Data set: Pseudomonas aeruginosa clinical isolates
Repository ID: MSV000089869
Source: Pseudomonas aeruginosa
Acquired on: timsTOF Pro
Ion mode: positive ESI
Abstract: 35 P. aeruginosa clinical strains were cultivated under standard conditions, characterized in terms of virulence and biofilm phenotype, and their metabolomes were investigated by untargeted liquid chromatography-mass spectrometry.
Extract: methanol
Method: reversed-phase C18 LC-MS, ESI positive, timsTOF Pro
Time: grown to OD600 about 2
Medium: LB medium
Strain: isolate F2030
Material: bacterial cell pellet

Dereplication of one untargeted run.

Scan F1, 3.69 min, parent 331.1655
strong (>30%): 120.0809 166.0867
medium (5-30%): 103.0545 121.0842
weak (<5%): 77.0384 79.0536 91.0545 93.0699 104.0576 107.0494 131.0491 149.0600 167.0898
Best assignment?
Ion formula C18H23N2O4+; adduct and structure open. Likely class: Carboxylic acids and derivatives.
Candidates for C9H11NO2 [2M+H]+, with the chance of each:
- 30% Phenylalanine, NC(Cc1ccccc1)C(=O)O
- 70% something else
Peak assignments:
- 103.0545 = C8H7+
- 120.0809 = C8H10N+
- 166.0867 = C9H12NO2+

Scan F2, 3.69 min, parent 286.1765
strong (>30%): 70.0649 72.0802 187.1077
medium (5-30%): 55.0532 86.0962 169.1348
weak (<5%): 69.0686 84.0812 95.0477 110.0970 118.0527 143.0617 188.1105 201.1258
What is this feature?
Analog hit: Valylproline | CC(C)C(N)C(=O)N1CCCC1C(=O)O | [M+H]+ | delta +71.0371 | +C3H5NO. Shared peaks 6, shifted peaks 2. That gives C13H23N3O4 ([M+H]+). The formula is firmer than the structure.
Peak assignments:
- 70.0649 = C4H8N+
- 72.0802 = C4H10N+
- 84.0812 = C5H10N+
- 86.0962 = C5H12N+
- 187.1077 = C8H15N2O3+

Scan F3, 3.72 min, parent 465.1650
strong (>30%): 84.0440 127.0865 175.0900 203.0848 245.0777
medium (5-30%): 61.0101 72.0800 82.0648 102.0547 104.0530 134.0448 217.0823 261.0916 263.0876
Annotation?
Likely formula C17H28N4O9S ([M+H]+, ion C17H29N4O9S+).
Candidates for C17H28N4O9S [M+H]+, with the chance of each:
- 18% CSCCC(NC(=O)C(C)N)C(=O)NC(CCC(=O)O)C(=O)NC(CC(=O)O)C(=O)O (in silico)
- 82% something else
Peak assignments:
- 61.0101 = C2H5S+
- 72.0800 = C4H10N+
- 82.0648 = C5H8N+
- 84.0440 = C4H6NO+
- 102.0547 = C4H8NO2+
- 104.0530 = C4H10NS+
- 127.0865 = C6H11N2O+
- 134.0448 = C4H8NO4+
- 175.0900 = C7H15N2OS+
- 217.0823 = C8H13N2O5+
- 245.0777 = C9H13N2O6+
- 261.0916 = C10H17N2O4S+
- 263.0876 = C9H15N2O7+

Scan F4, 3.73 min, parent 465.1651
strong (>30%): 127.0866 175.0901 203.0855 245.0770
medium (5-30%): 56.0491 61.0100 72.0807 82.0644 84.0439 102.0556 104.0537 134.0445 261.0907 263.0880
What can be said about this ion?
Likely formula C17H28N4O9S ([M+H]+, ion C17H29N4O9S+). Likely class: Polypeptides.
Candidates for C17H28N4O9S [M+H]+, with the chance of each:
- 17% CSCCC(NC(=O)C(C)N)C(=O)NC(CCC(=O)O)C(=O)NC(CC(=O)O)C(=O)O (in silico)
- 83% something else
Peak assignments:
- 56.0491 = C3H6N+
- 61.0100 = C2H5S+
- 72.0807 = C4H10N+
- 82.0644 = C5H8N+
- 84.0439 = C4H6NO+
- 102.0556 = C4H8NO2+
- 104.0537 = C4H10NS+
- 127.0866 = C6H11N2O+
- 134.0445 = C4H8NO4+
- 175.0901 = C7H15N2OS+
- 245.0770 = C9H13N2O6+
- 261.0907 = C10H17N2O4S+
- 263.0880 = C9H15N2O7+

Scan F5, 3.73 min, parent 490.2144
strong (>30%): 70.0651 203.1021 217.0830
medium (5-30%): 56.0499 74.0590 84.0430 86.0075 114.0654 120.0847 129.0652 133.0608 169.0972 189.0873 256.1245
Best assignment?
Likely formula C19H31N5O10 ([M+H]+, ion C19H32N5O10+).
Peak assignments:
- 56.0499 = C3H6N+
- 70.0651 = C4H8N+
- 114.0654 = C4H8N3O+
- 129.0652 = C5H9N2O2+
- 133.0608 = C4H9N2O3+
- 169.0972 = C8H13N2O2+
- 189.0873 = C7H13N2O4+
- 203.1021 = C8H15N2O4+
- 217.0830 = C8H13N2O5+
- 256.1245 = C6H18N5O6+

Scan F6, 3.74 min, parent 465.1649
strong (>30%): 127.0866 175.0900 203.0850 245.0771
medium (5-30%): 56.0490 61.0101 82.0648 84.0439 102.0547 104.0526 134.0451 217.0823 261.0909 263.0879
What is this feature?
Likely formula C17H28N4O9S ([M+H]+, ion C17H29N4O9S+).
Candidates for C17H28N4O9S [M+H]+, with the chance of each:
- 18% CSCCC(NC(=O)C(C)N)C(=O)NC(CCC(=O)O)C(=O)NC(CC(=O)O)C(=O)O (in silico)
- 82% something else
Peak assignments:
- 56.0490 = C3H6N+
- 61.0101 = C2H5S+
- 82.0648 = C5H8N+
- 84.0439 = C4H6NO+
- 102.0547 = C4H8NO2+
- 104.0526 = C4H10NS+
- 127.0866 = C6H11N2O+
- 134.0451 = C4H8NO4+
- 175.0900 = C7H15N2OS+
- 217.0823 = C8H13N2O5+
- 245.0771 = C9H13N2O6+
- 261.0909 = C10H17N2O4S+
- 263.0879 = C9H15N2O7+

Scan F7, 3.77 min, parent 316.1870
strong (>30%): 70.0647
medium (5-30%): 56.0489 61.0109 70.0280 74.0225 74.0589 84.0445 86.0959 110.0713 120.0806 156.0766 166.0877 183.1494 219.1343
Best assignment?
Likely formula C14H25N3O5 ([M+H]+, ion C14H26N3O5+).
Peak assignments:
- 56.0489 = C3H6N+
- 70.0280 = C3H4NO+
- 70.0647 = C4H8N+
- 84.0445 = C4H6NO+
- 86.0959 = C5H12N+
- 110.0713 = C5H8N3+
- 120.0806 = C8H10N+
- 156.0766 = C6H10N3O2+
- 183.1494 = C10H19N2O+
- 219.1343 = C9H19N2O4+

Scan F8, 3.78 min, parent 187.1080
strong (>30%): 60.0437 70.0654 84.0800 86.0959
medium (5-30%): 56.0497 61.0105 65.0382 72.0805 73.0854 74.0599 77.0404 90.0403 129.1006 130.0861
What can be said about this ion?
Likely formula C8H14N2O3 ([M+H]+, ion C8H15N2O3+).
Peak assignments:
- 56.0497 = C3H6N+
- 60.0437 = C2H6NO+
- 65.0382 = C5H5+
- 70.0654 = C4H8N+
- 72.0805 = C4H10N+
- 74.0599 = C3H8NO+
- 84.0800 = C5H10N+
- 86.0959 = C5H12N+
- 130.0861 = C6H12NO2+

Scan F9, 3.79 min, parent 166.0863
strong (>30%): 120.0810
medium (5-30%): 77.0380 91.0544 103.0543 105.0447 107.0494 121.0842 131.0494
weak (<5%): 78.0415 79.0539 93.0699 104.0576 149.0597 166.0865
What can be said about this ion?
Neutral formula C9H11NO2 ([M+H]+); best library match Phenylalanine, SMILES C(N)(Cc1ccccc1)C(=O)O.
Peak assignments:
- 77.0380 = C6H5+ phenyl
- 79.0539 = C6H7+ (piece *c1ccccc1)
- 91.0544 = C7H7+ benzyl/tropylium
- 93.0699 = C7H9+ (piece *Cc1ccccc1)
- 103.0543 = C8H7+
- 107.0494 = C7H7O+
- 120.0810 = C8H10N+ phenylalanine immonium
- 166.0865 = precursor

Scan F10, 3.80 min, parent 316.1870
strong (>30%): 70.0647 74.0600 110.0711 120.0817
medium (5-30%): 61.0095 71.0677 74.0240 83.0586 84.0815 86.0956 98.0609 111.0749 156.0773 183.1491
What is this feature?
Likely formula C14H25N3O5 ([M+H]+, ion C14H26N3O5+).
Peak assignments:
- 70.0647 = C4H8N+
- 74.0240 = C2H4NO2+
- 74.0600 = C3H8NO+
- 84.0815 = C5H10N+
- 86.0956 = C5H12N+
- 98.0609 = C5H8NO+
- 110.0711 = C5H8N3+
- 120.0817 = C8H10N+
- 156.0773 = C6H10N3O2+
- 183.1491 = C10H19N2O+

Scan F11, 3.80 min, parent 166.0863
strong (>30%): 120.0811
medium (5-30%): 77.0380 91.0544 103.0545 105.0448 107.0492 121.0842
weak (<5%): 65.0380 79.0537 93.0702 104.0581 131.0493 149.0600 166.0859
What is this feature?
Level 2: Phenylalanine | C9H11NO2 | [M+H]+ | NC(Cc1ccccc1)C(=O)O.
Peak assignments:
- 77.0380 = C6H5+ phenyl
- 79.0537 = C6H7+ (piece *c1ccccc1)
- 91.0544 = C7H7+ benzyl/tropylium
- 93.0702 = C7H9+ (piece *Cc1ccccc1)
- 103.0545 = C8H7+
- 107.0492 = C7H7O+
- 120.0811 = C8H10N+ phenylalanine immonium
- 166.0859 = precursor

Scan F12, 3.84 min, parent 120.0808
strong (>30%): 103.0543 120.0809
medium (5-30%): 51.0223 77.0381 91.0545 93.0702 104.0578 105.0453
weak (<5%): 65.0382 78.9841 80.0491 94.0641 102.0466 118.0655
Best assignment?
Ion formula C8H10N+; adduct and structure open. Possibly formed in the source.
Peak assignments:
- 51.0223 = C4H3+
- 77.0381 = C6H5+
- 91.0545 = C7H7+
- 93.0702 = C7H9+
- 103.0543 = C8H7+
- 120.0809 = precursor
